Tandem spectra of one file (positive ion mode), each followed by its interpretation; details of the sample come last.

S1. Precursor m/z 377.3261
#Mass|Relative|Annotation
57.070|39|C4H9+
71.086|38|C5H11+
85.101|23|C6H13+
86.060|5|
89.060|100|
107.070|7|C4H11O3+
133.086|40|
145.101|3|
146.105|2|
151.096|7|C6H15O4+
177.112|8|
195.122|34|C8H19O5+ loss of C13H26
Interpretation: The ion is C21H45O5+. Likely class: Organooxygen compounds. Retention 443 s.

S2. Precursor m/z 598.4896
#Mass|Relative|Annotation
57.070|46|C4H9+
63.988|5|
69.070|7|C5H9+
71.086|55|C5H11+
73.065|9|C4H9O+
81.069|8|C6H9+
85.101|55|C6H13+
89.060|100|
97.101|8|C7H13+
99.117|12|C7H15+
117.054|9|C5H9O3+
133.086|51|
145.079|7|
177.112|17|
181.938|7|
240.255|7|
375.737|7|
403.156|6|
Interpretation: C31H68NO9+; most likely C31H64O9 as [M+NH4]+. No structure assigned. Likely class: Organooxygen compounds. Retention 457 s.
Candidates for C31H64O9 [M+NH4]+, with the chance of each: CCCCCCCCCCCCCCCOCCOCCOCCOCCOCCOCCOCCOCCO (0.30); not listed (0.70)

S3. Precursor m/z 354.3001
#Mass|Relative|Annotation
55.055|5|C4H7+
57.070|9|C4H9+
60.045|25|C2H6NO+
69.070|14|C5H9+
79.055|5|C6H7+
81.070|12|C6H9+
83.086|11|C6H11+
95.086|13|C7H11+
97.065|28|C6H9O+
97.101|9|C7H13+
98.068|9|
109.101|9|C8H13+
111.117|5|C8H15+
123.117|7|C9H15+
125.133|5|C9H17+
147.117|6|C11H15+
156.175|17|C10H22N+ loss of C11H18O3
277.251|8|
294.278|32|
312.289|77|C19H38NO2+ loss of C2H2O
336.292|7|
354.300|100|C21H40NO3+ (precursor)
Interpretation: The ion is C21H40NO3+. Retention 461 s.

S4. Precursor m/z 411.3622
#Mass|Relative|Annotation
57.070|3|C4H9+
67.055|2|C5H7+
69.070|3|C5H9+
71.086|4|C5H11+
79.054|2|C6H7+
81.070|24|C6H9+
83.086|2|C6H11+
93.070|4|C7H9+
95.085|7|C7H11+
97.101|3|C7H13+
107.049|4|C7H7O+
107.085|4|C8H11+
109.101|4|C8H13+
121.101|3|C9H13+
123.117|2|C9H15+
135.117|3|C10H15+
157.101|7|C12H13+
159.117|2|C12H15+
163.148|2|C12H19+
173.133|2|C13H17+
393.353|4|
411.362|100|C29H47O+ (precursor)
Interpretation: C29H47O+; most likely C29H46O as [M+H]+. No structure assigned. Likely class: Steroids and steroid derivatives. Retention 466 s.
Candidates, with the chance of each: Stigmasta-3,5-dien-7-one, CCC(CCC(C)C1CCC2C3C(=O)C=C4C=CCCC4(C)C3CCC12C)C(C)C as [M+H]+ (0.32); CCC(CCC(C)C1CCC2C3C(=O)C=C4CC(O)CCC4(C)C3CCC12C)C(C)C as [M+H-H2O]+ (0.06); Stigmasta-4,6-dien-3-one, CCC(CCC(C)C1CCC2C3C=CC4=CC(=O)CCC4(C)C3CCC12C)C(C)C as [M+H]+ (0.04); not listed (0.58)

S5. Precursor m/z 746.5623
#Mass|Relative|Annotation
57.070|26|C4H9+
69.070|3|
71.086|24|C5H11+
73.065|8|C4H9O+
85.101|18|C6H13+
87.044|12|C4H7O2+
89.060|100|C4H9O2+
97.101|4|
107.070|3|
113.132|4|
117.091|7|C6H13O2+
127.148|3|
133.086|55|C6H13O3+
177.112|16|C8H17O4+
Interpretation: C37H80NO13+; most likely C37H76O13 as [M+NH4]+. No structure assigned. Retention 436 s.
Candidates for C37H76O13 [M+NH4]+, with the chance of each: CCCCCCCCCCCCCOCCOCCOCCOCCOCCOCCOCCOCCOCCOCCOCCOCCO (0.30); CC(C)CCCCCCCCCCOCCOCCOCCOCCOCCOCCOCCOCCOCCOCCOCCOCCO (0.06); not listed (0.64)

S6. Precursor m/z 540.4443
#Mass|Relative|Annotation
57.070|48|C4H9+
59.050|12|C3H7O+
69.070|5|C5H9+
71.086|62|C5H11+
73.065|6|C4H9O+
83.086|6|C6H11+
85.101|42|C6H13+
87.044|20|C4H7O2+
89.060|100|
99.117|7|C7H15+
103.039|78|C4H7O3+
103.075|12|C5H11O2+
113.133|4|C8H17+
131.070|8|C6H11O3+
133.086|60|
147.065|9|C6H11O4+
147.101|5|C7H15O3+
175.096|4|C8H15O4+
177.112|17|
327.200|10|C14H31O8+
341.181|6|
523.419|8|C28H59O8+ loss of NH3
Interpretation: C28H62NO8+; most likely C28H58O8 as [M+NH4]+. No structure assigned. Likely class: Organooxygen compounds. Retention 433 s.
Candidates for C28H58O8 [M+NH4]+, with the chance of each: CCCCCCCCCCCCCCOCCOCCOCCOCCOCCOCCOCCO (0.48); not listed (0.52)

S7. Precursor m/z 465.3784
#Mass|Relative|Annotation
57.070|25|C4H9+
69.070|2|
71.086|27|C5H11+
73.065|3|
85.101|18|C6H13+
87.044|2|
89.060|100|
107.070|4|
133.086|43|
177.112|10|
283.175|7|C12H27O7+ loss of C13H26
Interpretation: C25H53O7+; most likely C25H52O7 as [M+H]+. No structure assigned. Likely class: Organooxygen compounds. Retention 444 s.
Candidates for C25H52O7 [M+H]+, with the chance of each: CCCCCCCCCCCCCOCCOCCOCCOCCOCCOCCO (0.30); CC(C)CCCCCCCCCCOCCOCCOCCOCCOCCOCCO (0.12); not listed (0.58)

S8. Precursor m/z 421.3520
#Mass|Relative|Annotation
57.070|24|C4H9+
71.086|25|C5H11+
85.101|15|C6H13+
89.060|100|
107.070|3|
133.086|54|
151.096|4|C6H15O4+
177.112|7|
195.123|4|
239.149|19|C10H23O6+ loss of C13H26
Interpretation: C23H49O6+; most likely C23H48O6 as [M+H]+. No structure assigned. Likely class: Organooxygen compounds. Retention 443 s.
Candidates for C23H48O6 [M+H]+, with the chance of each: 2-[2-[2-[2-(2-tridecoxyethoxy)ethoxy]ethoxy]ethoxy]ethanol, CCCCCCCCCCCCCOCCOCCOCCOCCOCCO (0.48); not listed (0.52)

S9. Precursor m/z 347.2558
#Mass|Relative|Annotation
57.070|42|C4H9+
71.086|43|C5H11+
81.070|2|C6H9+
83.086|2|
85.101|28|C6H13+
89.060|38|
92.947|1|
93.070|2|
95.085|2|C7H11+
99.117|3|C7H15+
105.069|2|
107.070|3|C4H11O3+
107.085|2|C8H11+
109.101|1|
125.096|1|
133.086|9|
147.117|1|
151.096|19|
160.869|2|
173.133|2|
342.362|1|
347.256|100|C20H36NaO3+ (precursor)
Interpretation: The ion is C20H36NaO3+. Another ion of the same compound would help confirm this. Retention 449 s.

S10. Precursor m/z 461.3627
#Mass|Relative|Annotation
57.070|9|C4H9+
69.034|18|C4H5O+
69.070|7|C5H9+
71.086|6|C5H11+
81.070|16|C6H9+
83.086|11|C6H11+
85.101|10|C6H13+
93.070|12|C7H9+
95.085|12|C7H11+
107.086|14|C8H11+
109.065|8|C7H9O+
109.102|8|C8H13+
111.081|10|C7H11O+
121.101|8|C9H13+
125.096|9|C8H13O+
135.117|8|C10H15+
153.091|100|C9H13O2+
179.107|10|C11H15O2+
328.950|7|
415.358|25|C28H47O2+ loss of CH2O2
426.505|7|
443.353|13|C29H47O3+ loss of H2O
Interpretation: The ion is C29H49O4+. Retention 460 s.

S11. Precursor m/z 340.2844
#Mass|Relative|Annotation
55.055|7|C4H7+
57.070|6|C4H9+
60.045|39|C2H6NO+
67.055|6|C5H7+
69.070|16|C5H9+
81.070|13|C6H9+
83.086|16|C6H11+
95.086|13|C7H11+
97.101|15|C7H13+
109.101|10|C8H13+
111.117|5|C8H15+
123.117|5|C9H15+
133.101|6|C10H13+
142.159|17|C9H20N+ loss of C11H18O3
154.123|6|C9H16NO+ loss of C11H22O2
172.133|6|C9H18NO2+ loss of C11H20O
245.226|6|C18H29+ loss of C2H9NO3
263.237|12|C18H31O+ loss of C2H7NO2
280.263|47|C18H34NO+ loss of C2H4O2
298.274|100|C18H36NO2+ loss of C2H2O
322.274|7|C20H36NO2+ loss of H2O
340.285|92|C20H38NO3+ (precursor)
Interpretation: C20H38NO3+; most likely C20H37NO3 as [M+H]+. No structure assigned. Retention 439 s.

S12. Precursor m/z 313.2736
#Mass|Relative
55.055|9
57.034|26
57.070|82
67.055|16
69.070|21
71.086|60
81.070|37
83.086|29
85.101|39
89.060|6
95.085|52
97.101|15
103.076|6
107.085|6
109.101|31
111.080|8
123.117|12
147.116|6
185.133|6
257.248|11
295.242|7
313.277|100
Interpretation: Unknown. Retention 461 s.

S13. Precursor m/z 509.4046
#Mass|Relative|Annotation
57.070|26|C4H9+
69.070|4|
71.086|27|C5H11+
73.065|3|
81.070|2|
83.086|2|
85.101|19|C6H13+
87.044|3|
89.060|100|
95.086|3|
97.101|4|C7H13+
107.070|2|
113.133|2|
117.091|2|
125.096|2|
133.086|46|
135.117|2|
177.112|11|
283.174|2|
327.200|4|C14H31O8+ loss of C13H26
Interpretation: C27H57O8+; most likely C27H56O8 as [M+H]+. No structure assigned. Retention 445 s.
Candidates for C27H56O8 [M+H]+, with the chance of each: CCCCCCCCCCCCCOCCOCCOCCOCCOCCOCCOCCO (0.30); CC(C)CCCCCCCCCCOCCOCCOCCOCCOCCOCCOCCO (0.10); not listed (0.60)

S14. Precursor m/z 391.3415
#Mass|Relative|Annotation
57.070|85|C4H9+
59.050|2|
69.070|4|
71.086|100|C5H11+
81.070|3|
83.086|4|
85.101|64|C6H13+
87.044|4|C4H7O2+
89.060|93|
99.117|5|C7H15+
103.039|3|
103.075|2|
107.070|8|C4H11O3+
113.132|3|
133.086|45|
149.023|3|
151.096|6|C6H15O4+
163.096|4|
177.112|6|
195.123|39|C8H19O5+ loss of C14H28
391.342|8|C22H47O5+ (precursor)
Interpretation: The ion is C22H47O5+. Retention 442 s.

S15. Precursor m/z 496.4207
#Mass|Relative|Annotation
57.070|64|C4H9+
59.050|10|C3H7O+
69.070|6|C5H9+
71.086|75|C5H11+
83.086|6|C6H11+
85.101|50|C6H13+
87.044|13|C4H7O2+
89.060|100|
99.117|6|C7H15+
103.039|63|C4H7O3+
103.075|13|C5H11O2+
111.117|5|C8H15+
113.133|5|C8H17+
117.091|4|C6H13O2+
131.071|9|C6H11O3+
133.086|62|
147.065|6|C6H11O4+
147.101|10|C7H15O3+
177.112|24|
283.175|23|C12H27O7+
297.154|10|
479.400|13|
Interpretation: C26H58NO7+; most likely C26H54O7 as [M+NH4]+. No structure assigned. Likely class: Organooxygen compounds. Retention 436 s.
Candidates for C26H54O7 [M+NH4]+, with the chance of each: 3,6,9,12,15,18-Hexaoxadotriacontan-1-ol, CCCCCCCCCCCCCCOCCOCCOCCOCCOCCOCCO (0.48); not listed (0.52)

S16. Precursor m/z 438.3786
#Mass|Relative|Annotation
57.070|24|C4H9+
71.086|29|C5H11+
85.101|17|C6H13+
89.060|100|
99.117|4|C7H15+
113.132|2|
133.086|66|
151.096|6|C6H15O4+
177.112|12|
183.210|2|
195.123|4|C8H19O5+
239.149|47|C10H23O6+ loss of C13H29N
421.352|11|C23H49O6+ loss of NH3
Interpretation: C23H52NO6+; most likely C23H48O6 as [M+NH4]+. No structure assigned. Likely class: Organooxygen compounds. Retention 441 s.
Candidates for C23H48O6 [M+NH4]+, with the chance of each: 2-[2-[2-[2-(2-tridecoxyethoxy)ethoxy]ethoxy]ethoxy]ethanol, CCCCCCCCCCCCCOCCOCCOCCOCCOCCO (0.30); CCCCCCCCCCCC(C)OCCOCCOCCOCCOCCO (in silico) (0.07); not listed (0.63)

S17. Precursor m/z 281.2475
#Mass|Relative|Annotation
55.055|14|C4H7+
57.070|50|C4H9+
67.055|50|C5H7+
69.070|44|C5H9+
71.086|52|C5H11+
81.070|91|C6H9+
83.086|41|C6H11+ loss of C12H22O2
85.101|30|C6H13+ loss of C12H20O2
93.070|24|C7H9+ loss of C11H24O2
95.086|100|C7H11+ loss of C11H22O2
97.101|35|C7H13+ loss of C11H20O2
107.086|16|C8H11+ loss of C10H22O2
109.101|62|C8H13+ loss of C10H20O2
111.117|14|C8H15+ loss of C10H18O2
119.086|13|C9H11+ loss of C9H22O2
121.101|15|C9H13+ loss of C9H20O2
123.117|25|C9H15+ loss of C9H18O2
133.101|13|C10H13+ loss of C8H20O2
135.117|12|C10H15+ loss of C8H18O2
137.133|15|C10H17+ loss of C8H16O2
155.143|31|C10H19O+ loss of C8H14O
245.226|18|C18H29+ loss of 2 H2O
Interpretation: The ion is C18H33O2+. Retention 436 s.

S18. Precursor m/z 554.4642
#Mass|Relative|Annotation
57.070|40|C4H9+
62.969|4|
69.071|5|C5H9+
71.086|52|C5H11+
83.086|10|C6H11+
85.101|41|C6H13+
89.060|100|
99.117|6|C7H15+
117.091|5|C6H13O2+
133.086|56|
177.112|15|
327.202|11|C14H31O8+
456.312|5|
Interpretation: C29H64NO8+; most likely C29H60O8 as [M+NH4]+. No structure assigned. Likely class: Organooxygen compounds. Retention 458 s.
Candidates for C29H60O8 [M+NH4]+, with the chance of each: CCCCCCCCCCCCCCCOCCOCCOCCOCCOCCOCCOCCO (0.30); not listed (0.70)

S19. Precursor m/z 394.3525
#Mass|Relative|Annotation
57.070|37|C4H9+
71.086|35|C5H11+
85.101|23|C6H13+
89.060|100|
99.117|3|
107.070|8|C4H11O3+
113.132|2|
133.086|47|
151.096|9|C6H15O4+
177.112|10|
195.123|71|C8H19O5+ loss of C13H29N
377.326|16|C21H45O5+ loss of NH3
Interpretation: C21H48NO5+; most likely C21H44O5 as [M+NH4]+. No structure assigned. Retention 442 s.
Candidates for C21H44O5 [M+NH4]+, with the chance of each: 2-[2-[2-(2-tridecoxyethoxy)ethoxy]ethoxy]ethanol, CCCCCCCCCCCCCOCCOCCOCCOCCO (0.30); 2-[2-[2-[2-(11-methyldodecoxy)ethoxy]ethoxy]ethoxy]ethanol, CC(C)CCCCCCCCCCOCCOCCOCCOCCO (0.05); not listed (0.65)

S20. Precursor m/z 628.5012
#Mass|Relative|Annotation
57.070|42|C4H9+
59.050|3|
69.070|5|C5H9+
71.086|54|C5H11+
73.065|6|C4H9O+
83.086|6|C6H11+
85.101|38|C6H13+
87.044|11|C4H7O2+
89.060|100|C4H9O2+
97.101|4|C7H13+
99.117|4|C7H15+
103.039|30|
107.070|2|C4H11O3+
111.117|3|C8H15+
113.132|3|C8H17+
117.091|7|C6H13O2+
131.070|6|C6H11O3+
133.086|54|C6H13O3+
177.112|15|C8H17O4+
221.138|3|C10H21O5+
415.253|3|C18H39O10+
611.468|3|
Interpretation: Level 3: related to the [M+NH4]+ ion of Polidocanol, CCCCCCCCCCCCOCCOCCOCCOCCOCCOCCOCCOCCOCCO, with +C2H4 (+28.0313 Da). 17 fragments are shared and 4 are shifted. Likely C32H66O10, observed as [M+NH4]+. Suggests C2H4 more (chain two carbons longer, or two methyls). The formula is firmer than the structure. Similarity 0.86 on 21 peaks. Retention 432 s.

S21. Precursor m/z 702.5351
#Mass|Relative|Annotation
57.070|25|C4H9+
69.070|3|
71.086|25|C5H11+
73.065|6|C4H9O+
85.101|18|C6H13+
87.044|10|C4H7O2+
89.060|100|C4H9O2+
99.117|4|
107.070|3|
113.132|3|
117.091|4|C6H13O2+
131.071|3|
133.086|53|C6H13O3+
177.112|15|C8H17O4+
183.211|4|
221.138|2|
Interpretation: C35H76NO12+; most likely C35H72O12 as [M+NH4]+. No structure assigned. Likely class: Organooxygen compounds. Retention 434 s.
Candidates for C35H72O12 [M+NH4]+, with the chance of each: CCCCCCCCCCCCCOCCOCCOCCOCCOCCOCCOCCOCCOCCOCCOCCO (0.30); CC(C)CCCCCCCCCCOCCOCCOCCOCCOCCOCCOCCOCCOCCOCCOCCO (0.08); not listed (0.62)

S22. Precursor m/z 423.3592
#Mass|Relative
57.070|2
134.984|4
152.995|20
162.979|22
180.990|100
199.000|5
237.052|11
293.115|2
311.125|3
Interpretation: Unassigned. Retention 436 s.

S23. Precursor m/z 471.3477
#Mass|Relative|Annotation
69.070|16|C5H9+
81.070|15|C6H9+
83.086|15|C6H11+
93.070|15|C7H9+
95.086|21|C7H11+
107.085|60|C8H11+
109.101|22|C8H13+
119.085|20|C9H11+
121.101|29|C9H13+
133.101|19|C10H13+
135.117|13|C10H15+
145.101|21|C11H13+
147.116|22|C11H15+
149.096|13|C10H13O+
155.143|33|C10H19O+
167.106|36|C10H15O2+
175.148|22|C13H19+
187.148|12|C14H19+
201.164|16|C15H21+
435.326|27|C30H43O2+ loss of 2 H2O
453.336|37|C30H45O3+ loss of H2O
471.349|100|C30H47O4+ (precursor)
Interpretation: The ion is C30H47O4+. Retention 432 s.
Candidates for C30H46O4 [M+H]+, with the chance of each: enoxolone, CC1(C(=O)O)CCC2(C)CCC3(C)C(=CC(=O)C4C5(C)CCC(O)C(C)(C)C5CCC43C)C2C1 (0.17); CC1C(=O)CC(=O)C2C1(C)CCC1C23CCC2(C)C4CC(C)(C)CCC4(C)CC(O)C12COC3 (0.06); CC1=C(O)C(=O)CC2C1(C)CCC1C2(C)CCC2(C)C3CC(C)(C(=O)O)CCC3(C)CCC12C (0.06); CC1C(=O)CCC2C3(C)CCC4(C)C5CC(C)(C)C(=O)CC5(C)C(=O)CC4(C)C3CC(O)C12C (0.04); 3beta-3,24-Dihydroxy-9(11),12-oleanadien-30-oic acid, CC1(C(=O)O)CCC2(C)CCC3(C)C(=CC=C4C5(C)CCC(O)C(C)(CO)C5CCC43C)C2C1 (0.04); not listed (0.63)

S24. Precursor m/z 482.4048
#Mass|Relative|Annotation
57.070|26|C4H9+
69.070|2|
71.086|31|C5H11+
73.065|3|
85.101|21|C6H13+
89.060|100|
99.117|3|
113.133|2|
133.086|54|
177.112|14|
183.211|2|
195.122|2|
239.148|3|
283.175|17|C12H27O7+ loss of C13H29N
465.378|5|C25H53O7+ loss of NH3
Interpretation: C25H56NO7+; most likely C25H52O7 as [M+NH4]+. No structure assigned. Likely class: Organooxygen compounds. Retention 439 s.
Candidates for C25H52O7 [M+NH4]+, with the chance of each: CCCCCCCCCCCCCOCCOCCOCCOCCOCCOCCO (0.30); CC(C)CCCCCCCCCCOCCOCCOCCOCCOCCOCCO (0.11); not listed (0.59)

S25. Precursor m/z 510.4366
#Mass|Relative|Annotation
55.055|5|C4H7+
57.070|48|C4H9+
71.086|58|C5H11+
82.947|5|
83.086|7|C6H11+
85.101|53|C6H13+
89.060|100|
97.101|8|C7H13+
103.039|7|C4H7O3+
111.849|5|
119.070|6|C5H11O3+
133.077|9|
133.086|69|
177.112|19|
283.174|41|C12H27O7+
292.070|6|
442.763|7|
493.408|20|C27H57O7+ loss of NH3
Interpretation: C27H60NO7+; most likely C27H56O7 as [M+NH4]+. No structure assigned. Likely class: Organooxygen compounds. Retention 459 s.
Candidates for C27H56O7 [M+NH4]+, with the chance of each: CCCCCCCCCCCCCCCOCCOCCOCCOCCOCCOCCO (0.52); not listed (0.48)

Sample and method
Source given for the study: environmental samples
Acquired on: Q Exactive
Method: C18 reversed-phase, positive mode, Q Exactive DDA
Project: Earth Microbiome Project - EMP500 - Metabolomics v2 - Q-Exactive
